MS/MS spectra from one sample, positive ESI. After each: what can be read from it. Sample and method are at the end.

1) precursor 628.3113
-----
  104.054/15 [C4H10NS+]
  129.102/13 [C6H13N2O+]
  147.113/14 [C6H15N2O2+]
  226.154/14
  238.117/7
  244.165/100 [C11H22N3O3+]
  245.168/14
  314.116/29
  315.202/9
  628.311/58 [C27H46N7O8S+ (precursor)]
-----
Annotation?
Likely formula C27H45N7O8S ([M+H]+, ion C27H46N7O8S+). Estimated probability 0.95. Retention time: 1.6 min.
Ranked candidates for C27H45N7O8S [M+H]+: CSCCC(NC(=O)C(C)NC(=O)C1CCC(=O)N1)C(=O)NC(C)C(=O)N1CCCC1C(=O)NC(CCCCN)C(=O)O (in silico), p=0.20 | other, p=0.80

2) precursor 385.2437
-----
  169.133/28 [C9H17N2O+]
  183.149/100 [C10H19N2O+]
  184.153/10
  189.124/38 [C8H17N2O3+]
  197.128/17 [C10H17N2O2+]
  211.145/51 [C11H19N2O2+]
  212.146/10
  229.155/52 [C11H21N2O3+]
  286.175/78 [C13H24N3O4+ (loss of C5H9NO)]
  287.176/13
-----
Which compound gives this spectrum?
Likely formula C18H32N4O5 ([M+H]+, ion C18H33N4O5+). Class: Polypeptides. Estimated probability 0.95. Retention time: 1.7 min.
Ranked candidates for C18H32N4O5 [M+H]+: CC(C)CC(NC(=O)C1CCCN1C(=O)C(N)C(C)C)C(=O)NCC(=O)O (in silico), p=0.17 | CCC(C)C(NC(=O)C1CCCN1C(=O)C(N)C(C)C)C(=O)NCC(=O)O (in silico), p=0.05 | other, p=0.78

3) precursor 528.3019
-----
  153.101/11
  171.113/17 [C8H15N2O2+]
  183.149/100 [C10H19N2O+]
  199.106/17
  211.144/69
  217.118/64
  218.120/12
  312.191/27
  313.190/17
  318.163/28
-----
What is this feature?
Likely formula C24H41N5O8 ([M+H]+, ion C24H42N5O8+). Class: Polypeptides. Estimated probability 0.95. Retention time: 1.9 min.
Ranked candidates for C24H41N5O8 [M+H]+: CC(C)CC(NC(=O)C1CCCN1)C(=O)NC(C(=O)N1CCCC1C(=O)NC(C(=O)O)C(C)O)C(C)O (in silico), p=0.13 | CCC(C)C(NC(=O)C1CCCN1)C(=O)NC(C(=O)N1CCCC1C(=O)NC(C(=O)O)C(C)O)C(C)O (in silico), p=0.05 | other, p=0.82

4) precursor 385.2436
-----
  110.070/17 [C5H8N3+]
  127.088/12 [C6H11N2O+]
  169.135/29 [C9H17N2O+]
  183.149/100 [C10H19N2O+]
  184.152/15
  189.124/30 [C8H17N2O3+]
  197.127/25 [C10H17N2O2+]
  211.143/47
  237.126/13
  286.174/77
-----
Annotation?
Likely formula C18H32N4O5 ([M+H]+, ion C18H33N4O5+). Class: Polypeptides. Estimated probability 0.93. Retention time: 2.2 min.
Ranked candidates for C18H32N4O5 [M+H]+: CC(C)CC(NC(=O)C1CCCN1C(=O)C(N)C(C)C)C(=O)NCC(=O)O (in silico), p=0.17 | CCC(C)C(NC(=O)C1CCCN1C(=O)C(N)C(C)C)C(=O)NCC(=O)O (in silico), p=0.05 | other, p=0.78

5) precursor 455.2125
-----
  84.046/20 [C4H6NO+]
  167.081/16 [C8H11N2O2+]
  169.134/9 [C9H17N2O+]
  181.097/8 [C9H13N2O2+]
  195.076/11 [C9H11N2O3+]
  197.129/8 [C10H17N2O2+]
  209.097/8 [C15H13O+]
  213.087/14 [C9H13N2O4+]
  215.138/100 [C10H19N2O3+]
  216.142/21
-----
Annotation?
Likely formula C20H30N4O8 ([M+H]+, ion C20H31N4O8+). Estimated probability 0.91. Retention time: 2.3 min.
Ranked candidates for C20H30N4O8 [M+H]+: CC(C)C(NC(=O)C1CCCN1C(=O)C(CCC(=O)O)NC(=O)C1CCC(=O)N1)C(=O)O (in silico), p=0.22 | other, p=0.78

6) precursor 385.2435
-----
  110.075/18
  169.133/34 [C9H17N2O+]
  183.149/100 [C10H19N2O+]
  184.152/15
  189.122/50 [C8H17N2O3+]
  197.128/26 [C10H17N2O2+]
  211.143/43
  212.145/12
  286.174/70 [C13H24N3O4+ (loss of C5H9NO)]
  287.179/16
-----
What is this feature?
Likely formula C18H32N4O5 ([M+H]+, ion C18H33N4O5+). Class: Polypeptides. Estimated probability 0.97. Retention time: 2.5 min.
Ranked candidates for C18H32N4O5 [M+H]+: CC(C)CC(NC(=O)C1CCCN1C(=O)C(N)C(C)C)C(=O)NCC(=O)O (in silico), p=0.17 | CCC(C)C(NC(=O)C1CCCN1C(=O)C(N)C(C)C)C(=O)NCC(=O)O (in silico), p=0.05 | other, p=0.78

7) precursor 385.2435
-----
  110.072/6 [C5H8N3+]
  169.134/21 [C9H17N2O+]
  183.150/100 [C10H19N2O+]
  184.152/9
  189.122/26 [C8H17N2O3+]
  197.130/17 [C10H17N2O2+]
  211.144/45 [C11H19N2O2+]
  212.148/6
  286.175/58 [C13H24N3O4+ (loss of C5H9NO)]
  287.178/9
-----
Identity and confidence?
Likely formula C18H32N4O5 ([M+H]+, ion C18H33N4O5+). Class: Polypeptides. Estimated probability 0.98. Retention time: 2.5 min.
Ranked candidates for C18H32N4O5 [M+H]+: CC(C)CC(NC(=O)C1CCCN1C(=O)C(N)C(C)C)C(=O)NCC(=O)O (in silico), p=0.17 | CCC(C)C(NC(=O)C1CCCN1C(=O)C(N)C(C)C)C(=O)NCC(=O)O (in silico), p=0.05 | other, p=0.78

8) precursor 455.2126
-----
  131.117/5 [C6H15N2O+]
  167.081/14 [C8H11N2O2+]
  169.133/11 [C9H17N2O+]
  181.100/8 [C9H13N2O2+]
  195.077/8 [C9H11N2O3+]
  213.086/6
  215.139/100 [C10H19N2O3+]
  216.142/13
  217.146/5
  292.127/5
-----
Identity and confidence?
Likely formula C20H30N4O8 ([M+H]+, ion C20H31N4O8+). Class: Polypeptides. Estimated probability 0.94. Retention time: 2.5 min.
Ranked candidates for C20H30N4O8 [M+H]+: CC(C)C(NC(=O)C1CCCN1C(=O)C(CCC(=O)O)NC(=O)C1CCC(=O)N1)C(=O)O (in silico), p=0.22 | other, p=0.78

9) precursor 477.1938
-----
  110.073/10
  138.054/19
  235.069/14
  237.121/45
  251.081/35
  263.063/22
  281.074/24
  378.125/68 [C15H21N3NaO7+ (loss of C5H9NO)]
  379.128/16
  477.194/100 [C20H30N4NaO8+ (precursor)]
-----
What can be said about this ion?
Likely formula C20H30N4O8 ([M+Na]+, ion C20H30N4NaO8+). Class: Polypeptides. Estimated probability 0.91. Retention time: 2.6 min.
Ranked candidates for C20H30N4O8 [M+Na]+: CC(C)C(NC(=O)C1CCCN1C(=O)C(CCC(=O)O)NC(=O)C1CCC(=O)N1)C(=O)O (in silico), p=0.23 | other, p=0.77

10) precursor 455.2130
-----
  84.047/6
  102.055/4
  167.082/10 [C8H11N2O2+]
  169.133/9 [C9H17N2O+]
  195.077/8 [C9H11N2O3+]
  213.088/9 [C9H13N2O4+]
  215.139/100 [C10H19N2O3+]
  216.141/16
  241.081/4
  292.125/4
-----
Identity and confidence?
Likely formula C20H30N4O8 ([M+H]+, ion C20H31N4O8+). Class: Polypeptides. Estimated probability 0.97. Retention time: 2.6 min.
Ranked candidates for C20H30N4O8 [M+H]+: CC(C)C(NC(=O)C1CCCN1C(=O)C(CCC(=O)O)NC(=O)C1CCC(=O)N1)C(=O)O (in silico), p=0.22 | other, p=0.78

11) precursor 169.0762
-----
  84.959/3
  104.128/2
  115.055/40 [C9H7+ (loss of C2H2N2)]
  116.056/4
  117.059/2
  140.050/7 [C10H6N+ (loss of CH3N)]
  141.059/7
  142.066/6 [C10H8N+ (loss of HCN)]
  156.034/2
  169.076/100 [C11H9N2+ (precursor)]
-----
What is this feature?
Likely formula C11H8N2 ([M+H]+, ion C11H9N2+). Class: Indoles and derivatives. Estimated probability 0.98. Retention time: 3.2 min.
Ranked candidates for C11H8N2 [M+H]+: Carboline, c1ccc2c(c1)[nH]c1ncccc12, p=0.19 | Norharman, c1ccc2c(c1)[nH]c1cnccc12, p=0.13 | C1=Cc2ccnc3cccc(c23)N1, p=0.03 | other, p=0.65

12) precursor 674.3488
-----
  143.118/6 [C7H15N2O+]
  147.076/10 [C5H11N2O3+]
  227.103/7
  233.128/11
  244.129/100
  245.132/10
  261.121/10
  268.163/7 [C8H22N5O5+]
  504.242/14
  505.245/8
-----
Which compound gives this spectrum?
Likely formula C32H47N7O9 ([M+H]+, ion C32H48N7O9+). Estimated probability 0.94. Retention time: 3.2 min.
Ranked candidates for C32H47N7O9 [M+H]+: CC(N)C(=O)NC(C(=O)N1CCCC1C(=O)NC(Cc1ccc(O)cc1)C(=O)N1CCCC1C(=O)NC(CCC(N)=O)C(=O)O)C(C)C, p=0.51 | other, p=0.49

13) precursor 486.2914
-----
  169.133/42 [C9H17N2O+]
  177.086/18
  183.149/100 [C10H19N2O+]
  184.152/19
  197.129/52 [C10H17N2O2+]
  211.143/53
  244.130/24 [C10H18N3O4+]
  272.160/18
  387.222/49 [C17H31N4O6+ (loss of C5H9NO)]
  486.290/27 [C22H40N5O7+ (precursor)]
-----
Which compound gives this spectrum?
Likely formula C22H39N5O7 ([M+H]+, ion C22H40N5O7+). Class: Polypeptides. Estimated probability 0.97. Retention time: 3.3 min.

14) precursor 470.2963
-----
  130.050/18 [C5H8NO3+]
  147.076/41 [C5H11N2O3+]
  155.081/19 [C7H11N2O2+]
  169.134/27 [C9H17N2O+]
  183.149/100 [C10H19N2O+]
  197.126/28 [C5H17N4O4+]
  211.144/76 [C11H19N2O2+]
  260.161/32 [C11H22N3O4+]
  357.212/47 [C16H29N4O5+]
  470.294/26 [C22H40N5O6+ (precursor)]
-----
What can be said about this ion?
Likely formula C22H39N5O6 ([M+H]+, ion C22H40N5O6+). Estimated probability 0.95. Retention time: 3.3 min.

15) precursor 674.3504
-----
  143.117/6 [C7H15N2O+]
  147.077/12 [C5H11N2O3+]
  227.103/6
  233.127/16
  244.129/100
  245.132/14
  261.122/9
  268.165/9
  407.191/6
  504.244/18
-----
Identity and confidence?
Likely formula C32H47N7O9 ([M+H]+, ion C32H48N7O9+). Estimated probability 0.96. Retention time: 3.3 min.
Ranked candidates for C32H47N7O9 [M+H]+: CC(N)C(=O)NC(C(=O)N1CCCC1C(=O)NC(Cc1ccc(O)cc1)C(=O)N1CCCC1C(=O)NC(CCC(N)=O)C(=O)O)C(C)C, p=0.51 | other, p=0.49

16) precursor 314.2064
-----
  98.098/19 [C6H12N+]
  105.037/8
  112.113/47 [C7H14N+]
  139.123/9 [C8H15N2+]
  141.140/9 [C8H17N2+]
  155.118/100 [C8H15N2O+]
  169.134/17 [C9H17N2O+]
  197.131/16 [C10H17N2O2+]
  201.124/46 [C9H17N2O3+]
  202.128/15
-----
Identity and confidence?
The ion is C15H28N3O4+. Estimated probability 0.99. Retention time: 3.4 min.

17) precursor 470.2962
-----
  130.051/18 [C5H8NO3+]
  147.076/46 [C5H11N2O3+]
  155.081/14 [C7H11N2O2+]
  169.134/17 [C9H17N2O+]
  183.149/100 [C10H19N2O+]
  184.152/14
  211.144/68 [C11H19N2O2+]
  260.159/28 [C11H22N3O4+]
  357.211/58 [C16H29N4O5+]
  470.295/18 [C22H40N5O6+ (precursor)]
-----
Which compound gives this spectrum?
Likely formula C22H39N5O6 ([M+H]+, ion C22H40N5O6+). Class: Polypeptides. Estimated probability 0.98. Retention time: 3.4 min.

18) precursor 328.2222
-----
  86.099/21
  104.051/14 [C7H6N+]
  138.093/10 [C8H12NO+]
  169.134/15 [C9H17N2O+]
  183.113/50 [C9H15N2O2+]
  183.149/15 [C10H19N2O+]
  185.166/24 [C10H21N2O+]
  229.155/100 [C11H21N2O3+ (loss of C5H9NO)]
  230.157/14
  244.165/15 [C11H22N3O3+ (loss of C5H8O)]
-----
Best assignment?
Likely formula C16H29N3O4 ([M+H]+, ion C16H30N3O4+). Estimated probability 0.91. Retention time: 3.4 min.
Ranked candidates for C16H29N3O4 [M+H]+: Diprotin B, CC(C)CC(NC(=O)C1CCCN1C(=O)C(N)C(C)C)C(=O)O, p=0.21 | CCC(C)C(NC(=O)C1CCCN1C(=O)C(N)C(C)C)C(=O)O, p=0.04 | other, p=0.75

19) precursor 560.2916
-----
  183.148/7
  185.091/6
  199.107/6 [C9H15N2O3+]
  203.102/46 [C8H15N2O4+]
  217.118/100 [C9H17N2O4+]
  218.120/14
  231.097/50 [C9H15N2O5+]
  232.099/7
  330.202/6
  344.182/5
-----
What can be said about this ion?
Likely formula C24H41N5O10 ([M+H]+, ion C24H42N5O10+). Class: Polypeptides. Estimated probability 0.98. Retention time: 3.5 min.
Ranked candidates for C24H41N5O10 [M+H]+: CCC(C)C(NC(=O)C(CCC(=O)O)NC(=O)C(N)C(C)O)C(=O)N1CCCC1C(=O)NC(C(=O)O)C(C)O (in silico), p=0.12 | CC(C)CC(NC(=O)C(CCC(=O)O)NC(=O)C(N)C(C)O)C(=O)N1CCCC1C(=O)NC(C(=O)O)C(C)O (in silico), p=0.07 | other, p=0.81

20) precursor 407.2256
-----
  110.072/8 [C5H8N3+]
  138.054/5
  195.074/5
  211.104/28
  212.106/4
  307.173/6 [C13H24N4NaO3+]
  308.157/100 [C13H23N3NaO4+ (loss of C5H9NO)]
  309.160/17
  310.163/3
  407.225/57 [C18H32N4NaO5+ (precursor)]
-----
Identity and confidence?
Likely formula C18H32N4O5 ([M+Na]+, ion C18H32N4NaO5+). Class: Polypeptides. Estimated probability 0.99. Retention time: 3.6 min.
Ranked candidates for C18H32N4O5 [M+Na]+: CCC(C)C(N)C(=O)NCC(=O)N1CCCC1C(=O)NC(C(=O)O)C(C)C (in silico), p=0.09 | CC(C)CC(N)C(=O)NCC(=O)N1CCCC1C(=O)NC(C(=O)O)C(C)C (in silico), p=0.07 | other, p=0.84

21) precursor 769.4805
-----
  155.082/6 [C7H11N2O2+]
  169.134/4
  215.139/100
  216.142/12
  268.166/6 [C13H22N3O3+]
  272.159/28
  339.239/6
  385.243/58
  386.247/14
  407.224/4
-----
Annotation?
The ion is C36H65N8O10+. Class: Polypeptides. Estimated probability 0.99. Retention time: 3.6 min.

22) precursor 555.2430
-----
  120.081/22 [C8H10N+]
  136.076/35 [C8H10NO+]
  137.078/5
  148.059/5
  244.129/6 [C10H18N3O4+]
  245.113/100
  246.117/14
  283.143/14
  284.145/6
  408.174/5
-----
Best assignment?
Likely formula C28H34N4O8 ([M+H]+, ion C28H35N4O8+). Class: Polypeptides. Estimated probability 0.95. Retention time: 3.6 min.
Ranked candidates for C28H34N4O8 [M+H]+: NC(Cc1ccccc1)C(=O)NC(Cc1ccc(O)cc1)C(=O)N1CCCC1C(=O)NC(CCC(=O)O)C(=O)O (in silico), p=0.20 | NC(Cc1ccc(O)cc1)C(=O)NC(Cc1ccccc1)C(=O)N1CCCC1C(=O)NC(CCC(=O)O)C(=O)O (in silico), p=0.03 | other, p=0.77

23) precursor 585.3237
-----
  131.118/30 [C6H15N2O+]
  199.108/41 [C9H15N2O3+]
  226.119/52 [C10H16N3O3+]
  227.103/75
  229.117/32
  242.150/20 [C11H20N3O3+]
  344.181/100
  345.184/23
  486.256/24 [C21H36N5O8+ (loss of C5H9NO)]
  585.321/31 [C26H45N6O9+ (precursor)]
-----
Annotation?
Likely formula C26H44N6O9 ([M+H]+, ion C26H45N6O9+). Estimated probability 0.99. Retention time: 3.8 min.

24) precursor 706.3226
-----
  216.097/5
  226.119/10 [C10H16N3O3+]
  234.109/4
  251.121/10
  279.115/8
  323.170/6
  331.160/24
  428.214/100
  429.215/23
  430.217/4
-----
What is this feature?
Likely formula C32H47N7O9S ([M+H]+, ion C32H48N7O9S+). Class: Polypeptides. Estimated probability 0.98. Retention time: 3.8 min.
Ranked candidates for C32H47N7O9S [M+H]+: CSCCC(N)C(=O)NC(Cc1ccccc1)C(=O)N1CCCC1C(=O)N1CCCC1C(=O)NC(CCC(N)=O)C(=O)NC(CO)C(=O)O (in silico), p=0.21 | other, p=0.79

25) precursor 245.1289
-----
  98.062/8 [C5H8NO+]
  103.055/11 [C8H7+]
  120.082/47 [C8H10N+]
  121.085/6
  153.067/19 [C7H9N2O2+ (loss of C7H8)]
  154.074/100
  155.076/7
  172.112/23 [C12H14N+ (loss of C2H3NO2)]
  217.133/7 [C13H17N2O+ (loss of CO)]
  245.128/9 [C14H17N2O2+ (precursor)]
-----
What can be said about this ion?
The ion is C14H17N2O2+. Class: Carboxylic acids and derivatives. Estimated probability 1.00. Retention time: 4.1 min.

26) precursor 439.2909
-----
  86.098/5 [C5H12N+]
  98.061/7 [C5H8NO+]
  126.055/11 [C6H8NO2+]
  183.149/22 [C10H19N2O+]
  195.114/5 [C10H15N2O2+]
  211.144/14 [C11H19N2O2+]
  229.154/100 [C11H21N2O3+]
  230.158/17
  326.207/64 [C16H28N3O4+]
  327.209/11
-----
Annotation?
Likely formula C22H38N4O5 ([M+H]+, ion C22H39N4O5+). Estimated probability 0.97. Retention time: 4.3 min.
Ranked candidates for C22H38N4O5 [M+H]+: CC(C)CC(N)C(=O)N1CCCC1C(=O)N1CCCC1C(=O)NC(CC(C)C)C(=O)O, p=0.09 | CCC(C)C(N)C(=O)N1CCCC1C(=O)N1CCCC1C(=O)NC(CC(C)C)C(=O)O (in silico), p=0.07 | CCC(C)C(NC(=O)C1CCCN1C(=O)C1CCCN1C(=O)C(N)CC(C)C)C(=O)O (in silico), p=0.04 | CCC(C)C(N)C(=O)N1CCCC1C(=O)N1CCCC1C(=O)NC(C(=O)O)C(C)CC (in silico), p=0.04 | other, p=0.76

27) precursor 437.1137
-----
  171.043/30
  182.025/24
  199.075/35
  244.060/13
  251.118/15
  261.099/17 [C15H14N2NaO+]
  278.077/100
  279.080/15
  319.103/16
  331.140/13
-----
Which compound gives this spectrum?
The ion is C21H22N2NaO5S+. Estimated probability 1.00. Retention time: 6.3 min.

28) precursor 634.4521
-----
  89.061/28 [C4H9O2+]
  133.086/67 [C6H13O3+]
  177.112/28 [C8H17O4+]
  209.118/38 [C12H17O3+]
  221.139/30 [C10H21O5+]
  247.204/100 [C17H27O+]
  248.206/36
  291.231/94 [C19H31O2+]
  292.233/49
  634.455/32 [C33H64NO10+ (precursor)]
-----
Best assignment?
The ion is C33H64NO10+. Class: Phenol ethers. Estimated probability 1.00. Retention time: 7.9 min.

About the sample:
Organism: Staphylococcus aureus
Acquired on: maxis
Preparation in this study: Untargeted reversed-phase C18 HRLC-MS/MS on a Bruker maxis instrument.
Medium: CA-MHB
Project: UCSD U01 iARM Preliminary Metabolomics Untargeted RP-C18
